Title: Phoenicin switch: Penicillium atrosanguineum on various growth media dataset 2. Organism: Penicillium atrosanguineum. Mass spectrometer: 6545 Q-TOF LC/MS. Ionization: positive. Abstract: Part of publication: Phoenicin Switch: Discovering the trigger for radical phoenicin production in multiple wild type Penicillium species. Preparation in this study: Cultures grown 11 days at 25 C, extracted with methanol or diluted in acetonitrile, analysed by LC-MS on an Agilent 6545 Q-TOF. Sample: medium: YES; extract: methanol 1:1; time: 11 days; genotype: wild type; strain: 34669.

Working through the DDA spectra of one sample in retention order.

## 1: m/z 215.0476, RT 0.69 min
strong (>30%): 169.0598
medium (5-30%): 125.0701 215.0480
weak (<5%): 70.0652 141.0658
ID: Best ion formula, uncertain: C8H11N2O3S+.
Peaks:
- 215.0480 C8H11N2O3S+ (precursor)
- 169.0598 C7H9N2O3+ (loss of CH2S)
- 125.0701 C6H9N2O+ (loss of C2H2O2S)

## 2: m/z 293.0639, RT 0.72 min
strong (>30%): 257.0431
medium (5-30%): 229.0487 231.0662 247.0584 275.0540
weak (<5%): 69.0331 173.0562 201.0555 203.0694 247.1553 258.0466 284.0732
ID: Likely formula C14H12O7 ([M+H]+, ion C14H13O7+).
Peaks:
- 275.0540 C14H11O6+ (loss of H2O)
- 257.0431 C14H9O5+ (loss of 2 H2O)
- 247.0584 C13H11O5+ (loss of CH2O2)
- 231.0662 C13H11O4+ (loss of CH2O3)
- 229.0487 C13H9O4+ (loss of CH2O2 + H2O)

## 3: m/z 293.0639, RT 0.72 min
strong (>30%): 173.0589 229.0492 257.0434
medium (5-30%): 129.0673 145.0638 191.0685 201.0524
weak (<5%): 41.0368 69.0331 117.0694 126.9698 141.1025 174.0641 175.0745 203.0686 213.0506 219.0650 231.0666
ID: Likely formula C14H12O7 ([M+H]+, ion C14H13O7+).
Peaks:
- 257.0434 C14H9O5+ (loss of 2 H2O)
- 229.0492 C13H9O4+ (loss of CH2O2 + H2O)
- 203.0686 C12H11O3+ (loss of C2H2O4)
- 201.0524 C12H9O3+ (loss of C2H4O4)
- 191.0685 C11H11O3+ (loss of C3H2O4)
- 175.0745 C11H11O2+ (loss of C3H2O5)
- 173.0589 C11H9O2+ (loss of C3H4O5)
- 145.0638 C10H9O+ (loss of C4H4O6)
- 69.0331 C4H5O+

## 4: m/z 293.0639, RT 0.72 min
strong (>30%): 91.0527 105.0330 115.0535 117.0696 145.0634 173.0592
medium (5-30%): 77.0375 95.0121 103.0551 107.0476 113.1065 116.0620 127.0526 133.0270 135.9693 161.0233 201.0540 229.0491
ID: Likely formula C14H12O7 ([M+H]+, ion C14H13O7+).
Peaks:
- 229.0491 C13H9O4+ (loss of CH2O2 + H2O)
- 201.0540 C12H9O3+ (loss of C2H4O4)
- 173.0592 C11H9O2+ (loss of C3H4O5)
- 161.0233 C9H5O3+ (loss of C5H8O4)
- 145.0634 C10H9O+ (loss of C4H4O6)
- 133.0270 C8H5O2+ (loss of C6H8O5)
- 127.0526 C10H7+ (loss of C4H6O7)
- 117.0696 C9H9+ (loss of C5H4O7)
- 115.0535 C9H7+ (loss of C5H6O7)
- 107.0476 C7H7O+ (loss of C7H6O6)
- 105.0330 C7H5O+ (loss of C7H8O6)
- 103.0551 C8H7+ (loss of C6H6O7)
- 95.0121 C5H3O2+ (loss of C9H10O5)
- 91.0527 C7H7+
- 77.0375 C6H5+

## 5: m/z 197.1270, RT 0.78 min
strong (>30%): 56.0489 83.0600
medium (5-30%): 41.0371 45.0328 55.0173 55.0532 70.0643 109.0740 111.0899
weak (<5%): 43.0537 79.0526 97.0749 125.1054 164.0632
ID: Likely formula C10H16N2O2 ([M+H]+, ion C10H17N2O2+). Class: Carboxylic acids and derivatives.
Peaks:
- 111.0899 C6H11N2+ (loss of C4H6O2)
- 109.0740 C6H9N2+ (loss of C4H8O2)
- 83.0600 C4H7N2+ (loss of C6H10O2)
- 70.0643 C4H8N+ (loss of C6H9NO2)
- 56.0489 C3H6N+ (loss of C7H11NO2)
- 55.0532 C4H7+ (loss of C6H10N2O2)
- 55.0173 C3H3O+ (loss of C7H14N2O)
- 45.0328 C2H5O+ (loss of C8H12N2O)
- 43.0537 C3H7+ (loss of C7H10N2O2)
- 41.0371 C3H5+ (loss of C7H12N2O2)

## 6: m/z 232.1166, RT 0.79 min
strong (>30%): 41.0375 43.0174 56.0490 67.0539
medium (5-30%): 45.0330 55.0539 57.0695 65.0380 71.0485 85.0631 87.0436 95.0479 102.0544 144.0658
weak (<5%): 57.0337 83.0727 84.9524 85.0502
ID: Likely formula C10H17NO5 ([M+H]+, ion C10H18NO5+).
Peaks:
- 144.0658 C6H10NO3+ (loss of C4H8O2)
- 102.0544 C4H8NO2+ (loss of C6H10O3)
- 95.0479 C6H7O+ (loss of C4H11NO4)
- 87.0436 C4H7O2+ (loss of C6H11NO3)
- 85.0631 C5H9O+ (loss of C5H9NO4)
- 71.0485 C4H7O+ (loss of C6H11NO4)
- 67.0539 C5H7+ (loss of C5H11NO5)
- 65.0380 C5H5+ (loss of C5H13NO5)
- 57.0695 C4H9+ (loss of C6H9NO5)
- 57.0337 C3H5O+ (loss of C7H13NO4)
- 56.0490 C3H6N+ (loss of C7H12O5)
- 55.0539 C4H7+ (loss of C6H11NO5)
- 45.0330 C2H5O+ (loss of C8H13NO4)
- 43.0174 C2H3O+ (loss of C8H15NO4)
- 41.0375 C3H5+ (loss of C7H13NO5)
Candidates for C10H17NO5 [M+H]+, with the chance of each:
- CC(=CC(=O)N(O)CCCC(=O)O)CCO (in silico) 0.15
- none of these 0.85

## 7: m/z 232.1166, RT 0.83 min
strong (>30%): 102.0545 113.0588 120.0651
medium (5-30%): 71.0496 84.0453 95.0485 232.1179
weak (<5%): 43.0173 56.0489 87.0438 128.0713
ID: Likely formula C10H17NO5 ([M+H]+, ion C10H18NO5+).
Peaks:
- 232.1179 C10H18NO5+ (precursor)
- 120.0651 C4H10NO3+ (loss of C6H8O2)
- 113.0588 C6H9O2+ (loss of C4H9NO3)
- 102.0545 C4H8NO2+ (loss of C6H10O3)
- 95.0485 C6H7O+ (loss of C4H11NO4)
- 87.0438 C4H7O2+ (loss of C6H11NO3)
- 84.0453 C4H6NO+ (loss of C6H12O4)
- 71.0496 C4H7O+ (loss of C6H11NO4)
Candidates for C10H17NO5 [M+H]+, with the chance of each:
- CC(=CC(=O)N(O)CCCC(=O)O)CCO (in silico) 0.21
- none of these 0.79

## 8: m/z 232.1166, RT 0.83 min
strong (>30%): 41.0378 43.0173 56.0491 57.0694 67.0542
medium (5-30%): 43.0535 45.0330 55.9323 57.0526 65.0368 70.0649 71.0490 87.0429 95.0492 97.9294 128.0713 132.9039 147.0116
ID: Likely formula C10H17NO5 ([M+H]+, ion C10H18NO5+).
Peaks:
- 128.0713 C6H10NO2+ (loss of C4H8O3)
- 95.0492 C6H7O+ (loss of C4H11NO4)
- 87.0429 C4H7O2+ (loss of C6H11NO3)
- 71.0490 C4H7O+ (loss of C6H11NO4)
- 70.0649 C4H8N+ (loss of C6H10O5)
- 67.0542 C5H7+ (loss of C5H11NO5)
- 65.0368 C5H5+ (loss of C5H13NO5)
- 57.0694 C4H9+ (loss of C6H9NO5)
- 56.0491 C3H6N+ (loss of C7H12O5)
- 45.0330 C2H5O+ (loss of C8H13NO4)
- 43.0535 C3H7+ (loss of C7H11NO5)
- 43.0173 C2H3O+ (loss of C8H15NO4)
- 41.0378 C3H5+ (loss of C7H13NO5)
Candidates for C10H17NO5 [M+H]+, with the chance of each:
- CC(=CC(=O)N(O)CCCC(=O)O)CCO (in silico) 0.15
- none of these 0.85

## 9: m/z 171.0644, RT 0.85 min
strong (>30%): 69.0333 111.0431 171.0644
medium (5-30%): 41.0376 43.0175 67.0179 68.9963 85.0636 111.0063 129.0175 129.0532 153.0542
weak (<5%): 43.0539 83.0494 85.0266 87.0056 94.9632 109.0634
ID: Likely formula C8H10O4 ([M+H]+, ion C8H11O4+).
Peaks:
- 171.0644 C8H11O4+ (precursor)
- 153.0542 C8H9O3+ (loss of H2O)
- 129.0532 C6H9O3+ (loss of C2H2O)
- 129.0175 C5H5O4+ (loss of C3H6)
- 111.0431 C6H7O2+ (loss of C2H4O2)
- 111.0063 C5H3O3+ (loss of C3H8O)
- 109.0634 C7H9O+ (loss of CH2O3)
- 85.0636 C5H9O+ (loss of C3H2O3)
- 85.0266 C4H5O2+ (loss of C4H6O2)
- 83.0494 C5H7O+ (loss of C3H4O3)
- 69.0333 C4H5O+ (loss of C4H6O3)
- 68.9963 C3HO2+ (loss of C5H10O2)
- 67.0179 C4H3O+ (loss of C4H8O3)
- 43.0175 C2H3O+ (loss of C6H8O3)
- 41.0376 C3H5+ (loss of C5H6O4)
Candidates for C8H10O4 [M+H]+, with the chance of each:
- [(1E,3E)-4-acetyloxybuta-1,3-dienyl] acetate, CC(=O)OC=CC=COC(C)=O 0.06
- 4-acetyloxybut-2-ynyl acetate, CC(=O)OCC#CCOC(C)=O 0.05
- (5-methyl-2-methylidene-1,3-dioxol-4-yl)methyl acetate, C=C1OC(C)=C(COC(C)=O)O1 0.04
- (5-methylidene-2-oxooxan-4-yl) acetate, C=C1COC(=O)CC1OC(C)=O 0.04
- none of these 0.81

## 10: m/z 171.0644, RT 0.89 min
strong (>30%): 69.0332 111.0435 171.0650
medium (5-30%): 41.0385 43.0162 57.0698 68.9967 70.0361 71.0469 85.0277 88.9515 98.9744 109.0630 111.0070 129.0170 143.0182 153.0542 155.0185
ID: Likely formula C8H10O4 ([M+H]+, ion C8H11O4+).
Peaks:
- 171.0650 C8H11O4+ (precursor)
- 153.0542 C8H9O3+ (loss of H2O)
- 129.0170 C5H5O4+ (loss of C3H6)
- 111.0435 C6H7O2+ (loss of C2H4O2)
- 111.0070 C5H3O3+ (loss of C3H8O)
- 109.0630 C7H9O+ (loss of CH2O3)
- 85.0277 C4H5O2+ (loss of C4H6O2)
- 69.0332 C4H5O+ (loss of C4H6O3)
- 68.9967 C3HO2+ (loss of C5H10O2)
- 57.0698 C4H9+ (loss of C4H2O4)
- 43.0162 C2H3O+ (loss of C6H8O3)
- 41.0385 C3H5+ (loss of C5H6O4)
Candidates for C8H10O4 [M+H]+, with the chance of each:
- 3-acetyl-6-methyloxane-2,4-dione, CC(=O)C1C(=O)CC(C)OC1=O 0.06
- none of these 0.94

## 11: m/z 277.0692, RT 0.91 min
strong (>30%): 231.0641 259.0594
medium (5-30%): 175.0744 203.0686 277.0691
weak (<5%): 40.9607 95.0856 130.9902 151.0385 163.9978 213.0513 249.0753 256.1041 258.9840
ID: Likely formula C14H12O6 ([M+H]+, ion C14H13O6+).
Peaks:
- 277.0691 C14H13O6+ (precursor)
- 259.0594 C14H11O5+ (loss of H2O)
- 231.0641 C13H11O4+ (loss of CH2O2)
- 203.0686 C12H11O3+ (loss of C2H2O3)
- 175.0744 C11H11O2+ (loss of C3H2O4)

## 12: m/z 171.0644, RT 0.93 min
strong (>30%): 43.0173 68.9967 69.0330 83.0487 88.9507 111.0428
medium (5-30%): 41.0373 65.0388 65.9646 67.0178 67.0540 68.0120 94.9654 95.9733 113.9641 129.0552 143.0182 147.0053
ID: Likely formula C8H10O4 ([M+H]+, ion C8H11O4+).
Peaks:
- 129.0552 C6H9O3+ (loss of C2H2O)
- 111.0428 C6H7O2+ (loss of C2H4O2)
- 83.0487 C5H7O+ (loss of C3H4O3)
- 69.0330 C4H5O+ (loss of C4H6O3)
- 68.9967 C3HO2+ (loss of C5H10O2)
- 67.0540 C5H7+ (loss of C3H4O4)
- 67.0178 C4H3O+ (loss of C4H8O3)
- 65.0388 C5H5+ (loss of C3H6O4)
- 43.0173 C2H3O+ (loss of C6H8O3)
- 41.0373 C3H5+ (loss of C5H6O4)
Candidates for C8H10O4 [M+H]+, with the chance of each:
- CC(=O)OC1=C(C)OC(C)C1=O 0.10
- (6-methyl-5-oxo-2H-pyran-2-yl) acetate, CC(=O)OC1C=CC(=O)C(C)O1 0.05
- [(1E,3E)-4-acetyloxybuta-1,3-dienyl] acetate, CC(=O)OC=CC=COC(C)=O 0.05
- none of these 0.80

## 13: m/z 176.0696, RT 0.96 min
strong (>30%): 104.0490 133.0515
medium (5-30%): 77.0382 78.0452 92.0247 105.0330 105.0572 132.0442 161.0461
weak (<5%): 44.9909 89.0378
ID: Likely formula C10H9NO2 ([M+H]+, ion C10H10NO2+).
Peaks:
- 132.0442 C8H6NO+ (loss of C2H4O)
- 105.0330 C7H5O+ (loss of C3H5NO)
- 104.0490 C7H6N+ (loss of C3H4O2)
- 89.0378 C7H5+ (loss of C3H5NO2)
- 77.0382 C6H5+ (loss of C4H5NO2)

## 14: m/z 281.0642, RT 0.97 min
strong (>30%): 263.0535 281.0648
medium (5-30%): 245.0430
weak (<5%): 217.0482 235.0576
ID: Likely formula C13H12O7 ([M+H]+, ion C13H13O7+).
Peaks:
- 281.0648 C13H13O7+ (precursor)
- 263.0535 C13H11O6+ (loss of H2O)
- 245.0430 C13H9O5+ (loss of 2 H2O)
- 217.0482 C12H9O4+ (loss of CH2O2 + H2O)

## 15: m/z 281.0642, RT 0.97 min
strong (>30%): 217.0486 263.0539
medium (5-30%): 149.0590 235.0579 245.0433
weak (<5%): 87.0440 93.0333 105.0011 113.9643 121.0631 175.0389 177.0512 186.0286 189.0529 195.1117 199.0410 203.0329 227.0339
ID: Likely formula C13H12O7 ([M+H]+, ion C13H13O7+).
Peaks:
- 263.0539 C13H11O6+ (loss of H2O)
- 245.0433 C13H9O5+ (loss of 2 H2O)
- 235.0579 C12H11O5+ (loss of CH2O2)
- 217.0486 C12H9O4+ (loss of CH2O2 + H2O)
- 203.0329 C11H7O4+ (loss of C2H6O3)
- 189.0529 C11H9O3+ (loss of C2H4O4)
- 149.0590 C9H9O2+ (loss of C4H4O5)

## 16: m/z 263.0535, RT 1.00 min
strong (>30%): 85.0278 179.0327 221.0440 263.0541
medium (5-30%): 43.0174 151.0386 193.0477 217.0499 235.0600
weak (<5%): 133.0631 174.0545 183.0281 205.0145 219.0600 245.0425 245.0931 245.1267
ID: Likely formula C13H10O6 ([M+H]+, ion C13H11O6+).
Peaks:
- 263.0541 C13H11O6+ (precursor)
- 235.0600 C12H11O5+ (loss of CO)
- 221.0440 C11H9O5+ (loss of C2H2O)
- 217.0499 C12H9O4+ (loss of CH2O2)
- 193.0477 C10H9O4+ (loss of C3H2O2)
- 179.0327 C9H7O4+ (loss of C4H4O2)
- 151.0386 C8H7O3+ (loss of C5H4O3)
- 85.0278 C4H5O2+ (loss of C9H6O4)
- 43.0174 C2H3O+
Candidates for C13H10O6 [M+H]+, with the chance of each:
- CC1=CC(=O)C(=Cc2c(O)cc(C)oc2=O)C(=O)O1 0.34
- Erubescenschromone A, CC1=CC(=O)C2(COc3cc(O)c(O)cc3C2=O)O1 0.06
- none of these 0.60

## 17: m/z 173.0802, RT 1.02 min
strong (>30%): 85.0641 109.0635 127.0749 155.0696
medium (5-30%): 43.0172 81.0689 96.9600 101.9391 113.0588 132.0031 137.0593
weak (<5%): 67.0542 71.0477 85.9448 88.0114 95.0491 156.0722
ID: Likely formula C8H12O4 ([M+H]+, ion C8H13O4+).
Peaks:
- 155.0696 C8H11O3+ (loss of H2O)
- 137.0593 C8H9O2+ (loss of 2 H2O)
- 127.0749 C7H11O2+ (loss of CH2O2)
- 113.0588 C6H9O2+ (loss of C2H4O2)
- 109.0635 C7H9O+ (loss of CH2O2 + H2O)
- 95.0491 C6H7O+ (loss of C2H6O3)
- 85.0641 C5H9O+ (loss of C3H4O3)
- 81.0689 C6H9+ (loss of C2H4O4)
- 43.0172 C2H3O+ (loss of C6H10O3)

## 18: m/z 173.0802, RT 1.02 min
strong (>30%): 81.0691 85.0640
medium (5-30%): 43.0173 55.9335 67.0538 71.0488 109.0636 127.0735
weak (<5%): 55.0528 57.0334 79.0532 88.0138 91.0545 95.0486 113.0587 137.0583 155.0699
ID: Likely formula C8H12O4 ([M+H]+, ion C8H13O4+).
Peaks:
- 127.0735 C7H11O2+ (loss of CH2O2)
- 113.0587 C6H9O2+ (loss of C2H4O2)
- 109.0636 C7H9O+ (loss of CH2O2 + H2O)
- 85.0640 C5H9O+ (loss of C3H4O3)
- 81.0691 C6H9+ (loss of C2H4O4)
- 79.0532 C6H7+ (loss of C2H6O4)
- 71.0488 C4H7O+ (loss of C4H6O3)
- 67.0538 C5H7+ (loss of C3H6O4)
- 43.0173 C2H3O+ (loss of C6H10O3)

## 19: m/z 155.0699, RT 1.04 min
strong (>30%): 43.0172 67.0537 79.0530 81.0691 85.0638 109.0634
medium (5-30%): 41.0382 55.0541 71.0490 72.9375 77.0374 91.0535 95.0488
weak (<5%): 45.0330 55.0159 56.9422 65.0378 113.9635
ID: Composition C8H11O3+; not identified further.
Peaks:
- 109.0634 C7H9O+ (loss of CH2O2)
- 95.0488 C6H7O+ (loss of C2H4O2)
- 91.0535 C7H7+ (loss of CH2O2 + H2O)
- 85.0638 C5H9O+ (loss of C3H2O2)
- 81.0691 C6H9+ (loss of C2H2O3)
- 79.0530 C6H7+ (loss of C2H4O3)
- 77.0374 C6H5+ (loss of C2H6O3)
- 71.0490 C4H7O+ (loss of C4H4O2)
- 67.0537 C5H7+ (loss of C3H4O3)
- 65.0378 C5H5+ (loss of C3H6O3)
- 55.0541 C4H7+ (loss of C4H4O3)
- 45.0330 C2H5O+ (loss of C6H6O2)
- 43.0172 C2H3O+ (loss of C6H8O2)
- 41.0382 C3H5+ (loss of C5H6O3)

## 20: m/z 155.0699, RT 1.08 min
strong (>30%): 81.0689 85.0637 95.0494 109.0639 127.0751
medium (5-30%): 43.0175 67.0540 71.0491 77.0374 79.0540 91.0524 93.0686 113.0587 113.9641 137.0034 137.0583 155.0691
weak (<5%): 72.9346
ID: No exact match. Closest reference: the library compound, CC=CC(CC(=O)O)CC(=O)O ([M+H]+ 173.0808), shifted by -18.0106 (-H2O). 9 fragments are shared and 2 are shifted. That gives C8H11O3+. The formula is firmer than the structure. Possibly an in-source product of 17.
Peaks:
- 155.0691 C8H11O3+ (precursor)
- 137.0583 C8H9O2+ (loss of H2O)
- 127.0751 C7H11O2+ (loss of CO)
- 113.0587 C6H9O2+ (loss of C2H2O)
- 109.0639 C7H9O+ (loss of CH2O2)
- 95.0494 C6H7O+ (loss of C2H4O2)
- 91.0524 C7H7+ (loss of CH2O2 + H2O)
- 85.0637 C5H9O+ (loss of C3H2O2)
- 81.0689 C6H9+ (loss of C2H2O3)
- 79.0540 C6H7+ (loss of C2H4O3)
- 77.0374 C6H5+ (loss of C2H6O3)
- 67.0540 C5H7+ (loss of C3H4O3)

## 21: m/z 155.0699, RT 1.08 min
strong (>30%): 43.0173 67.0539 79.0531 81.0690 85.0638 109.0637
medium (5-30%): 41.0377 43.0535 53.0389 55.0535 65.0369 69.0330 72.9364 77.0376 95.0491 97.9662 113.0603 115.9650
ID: Composition C8H11O3+; not identified further. Co-elutes with 17, which gives this ion as a fragment: possibly formed in the source.
Peaks:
- 113.0603 C6H9O2+ (loss of C2H2O)
- 109.0637 C7H9O+ (loss of CH2O2)
- 95.0491 C6H7O+ (loss of C2H4O2)
- 85.0638 C5H9O+ (loss of C3H2O2)
- 81.0690 C6H9+ (loss of C2H2O3)
- 79.0531 C6H7+ (loss of C2H4O3)
- 77.0376 C6H5+ (loss of C2H6O3)
- 69.0330 C4H5O+ (loss of C4H6O2)
- 67.0539 C5H7+ (loss of C3H4O3)
- 65.0369 C5H5+ (loss of C3H6O3)
- 55.0535 C4H7+ (loss of C4H4O3)
- 53.0389 C4H5+ (loss of C4H6O3)
- 43.0535 C3H7+ (loss of C5H4O3)
- 43.0173 C2H3O+ (loss of C6H8O2)
- 41.0377 C3H5+ (loss of C5H6O3)

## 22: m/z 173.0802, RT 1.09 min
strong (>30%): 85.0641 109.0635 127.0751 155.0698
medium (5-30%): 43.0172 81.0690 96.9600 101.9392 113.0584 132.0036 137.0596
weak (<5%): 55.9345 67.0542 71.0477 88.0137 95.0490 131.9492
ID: Likely formula C8H12O4 ([M+H]+, ion C8H13O4+).
Peaks:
- 155.0698 C8H11O3+ (loss of H2O)
- 137.0596 C8H9O2+ (loss of 2 H2O)
- 127.0751 C7H11O2+ (loss of CH2O2)
- 113.0584 C6H9O2+ (loss of C2H4O2)
- 109.0635 C7H9O+ (loss of CH2O2 + H2O)
- 95.0490 C6H7O+ (loss of C2H6O3)
- 85.0641 C5H9O+ (loss of C3H4O3)
- 81.0690 C6H9+ (loss of C2H4O4)
- 43.0172 C2H3O+ (loss of C6H10O3)

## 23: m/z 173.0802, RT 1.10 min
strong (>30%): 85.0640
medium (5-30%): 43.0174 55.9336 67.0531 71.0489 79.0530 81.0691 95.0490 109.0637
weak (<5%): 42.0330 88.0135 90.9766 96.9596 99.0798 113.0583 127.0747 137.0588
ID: Likely formula C8H12O4 ([M+H]+, ion C8H13O4+).
Peaks:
- 113.0583 C6H9O2+ (loss of C2H4O2)
- 109.0637 C7H9O+ (loss of CH2O2 + H2O)
- 95.0490 C6H7O+ (loss of C2H6O3)
- 85.0640 C5H9O+ (loss of C3H4O3)
- 81.0691 C6H9+ (loss of C2H4O4)
- 79.0530 C6H7+ (loss of C2H6O4)
- 71.0489 C4H7O+ (loss of C4H6O3)
- 67.0531 C5H7+ (loss of C3H6O4)
- 43.0174 C2H3O+ (loss of C6H10O3)

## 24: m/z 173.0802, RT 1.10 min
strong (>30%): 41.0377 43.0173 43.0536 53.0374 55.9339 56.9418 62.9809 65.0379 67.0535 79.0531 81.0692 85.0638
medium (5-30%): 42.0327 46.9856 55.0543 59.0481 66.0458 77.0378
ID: Likely formula C8H12O4 ([M+H]+, ion C8H13O4+).
Peaks:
- 85.0638 C5H9O+ (loss of C3H4O3)
- 81.0692 C6H9+ (loss of C2H4O4)
- 79.0531 C6H7+ (loss of C2H6O4)
- 77.0378 C6H5+ (loss of C2H8O4)
- 67.0535 C5H7+ (loss of C3H6O4)
- 65.0379 C5H5+ (loss of C3H8O4)
- 59.0481 C3H7O+ (loss of C5H6O3)
- 55.0543 C4H7+ (loss of C4H6O4)
- 53.0374 C4H5+ (loss of C4H8O4)
- 43.0536 C3H7+ (loss of C5H6O4)
- 43.0173 C2H3O+ (loss of C6H10O3)
- 41.0377 C3H5+ (loss of C5H8O4)

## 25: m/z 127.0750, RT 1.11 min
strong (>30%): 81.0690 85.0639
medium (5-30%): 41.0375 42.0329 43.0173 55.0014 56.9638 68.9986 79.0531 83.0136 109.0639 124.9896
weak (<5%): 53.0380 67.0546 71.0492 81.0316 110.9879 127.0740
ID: Composition C7H11O2+; not identified further.
Peaks:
- 127.0740 C7H11O2+ (precursor)
- 109.0639 C7H9O+ (loss of H2O)
- 85.0639 C5H9O+ (loss of C2H2O)
- 83.0136 C4H3O2+ (loss of C3H8)
- 81.0690 C6H9+ (loss of CH2O2)
- 79.0531 C6H7+ (loss of CH4O2)
- 68.9986 C3HO2+ (loss of C4H10)
- 43.0173 C2H3O+ (loss of C5H8O)
- 41.0375 C3H5+ (loss of C4H6O2)

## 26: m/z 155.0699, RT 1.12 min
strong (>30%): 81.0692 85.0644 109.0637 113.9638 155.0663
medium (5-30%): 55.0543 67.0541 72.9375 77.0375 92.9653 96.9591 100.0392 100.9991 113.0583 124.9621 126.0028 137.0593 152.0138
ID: Composition C8H11O3+; not identified further.
Peaks:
- 137.0593 C8H9O2+ (loss of H2O)
- 113.0583 C6H9O2+ (loss of C2H2O)
- 109.0637 C7H9O+ (loss of CH2O2)
- 85.0644 C5H9O+ (loss of C3H2O2)
- 81.0692 C6H9+ (loss of C2H2O3)
- 77.0375 C6H5+ (loss of C2H6O3)
- 67.0541 C5H7+ (loss of C3H4O3)
- 55.0543 C4H7+ (loss of C4H4O3)

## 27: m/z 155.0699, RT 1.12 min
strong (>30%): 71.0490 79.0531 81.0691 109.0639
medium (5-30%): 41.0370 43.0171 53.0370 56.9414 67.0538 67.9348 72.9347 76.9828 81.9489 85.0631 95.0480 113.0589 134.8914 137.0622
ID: Composition C8H11O3+; not identified further.
Peaks:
- 113.0589 C6H9O2+ (loss of C2H2O)
- 109.0639 C7H9O+ (loss of CH2O2)
- 95.0480 C6H7O+ (loss of C2H4O2)
- 85.0631 C5H9O+ (loss of C3H2O2)
- 81.0691 C6H9+ (loss of C2H2O3)
- 79.0531 C6H7+ (loss of C2H4O3)
- 71.0490 C4H7O+ (loss of C4H4O2)
- 67.0538 C5H7+ (loss of C3H4O3)
- 53.0370 C4H5+ (loss of C4H6O3)
- 43.0171 C2H3O+ (loss of C6H8O2)
- 41.0370 C3H5+ (loss of C5H6O3)

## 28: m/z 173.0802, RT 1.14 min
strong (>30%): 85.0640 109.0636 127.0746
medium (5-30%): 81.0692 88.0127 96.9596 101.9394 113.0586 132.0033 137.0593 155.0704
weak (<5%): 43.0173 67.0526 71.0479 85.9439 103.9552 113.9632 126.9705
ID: Likely formula C8H12O4 ([M+H]+, ion C8H13O4+).
Peaks:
- 155.0704 C8H11O3+ (loss of H2O)
- 137.0593 C8H9O2+ (loss of 2 H2O)
- 127.0746 C7H11O2+ (loss of CH2O2)
- 113.0586 C6H9O2+ (loss of C2H4O2)
- 109.0636 C7H9O+ (loss of CH2O2 + H2O)
- 85.0640 C5H9O+ (loss of C3H4O3)
- 81.0692 C6H9+ (loss of C2H4O4)

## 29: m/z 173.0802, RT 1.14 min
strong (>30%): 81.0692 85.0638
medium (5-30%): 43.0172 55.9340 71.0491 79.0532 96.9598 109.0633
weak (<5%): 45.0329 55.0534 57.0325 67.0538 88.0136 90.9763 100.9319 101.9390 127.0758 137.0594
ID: Likely formula C8H12O4 ([M+H]+, ion C8H13O4+).
Peaks:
- 137.0594 C8H9O2+ (loss of 2 H2O)
- 109.0633 C7H9O+ (loss of CH2O2 + H2O)
- 85.0638 C5H9O+ (loss of C3H4O3)
- 81.0692 C6H9+ (loss of C2H4O4)
- 79.0532 C6H7+ (loss of C2H6O4)
- 71.0491 C4H7O+ (loss of C4H6O3)
- 67.0538 C5H7+ (loss of C3H6O4)
- 57.0325 C3H5O+ (loss of C5H8O3)
- 43.0172 C2H3O+ (loss of C6H10O3)
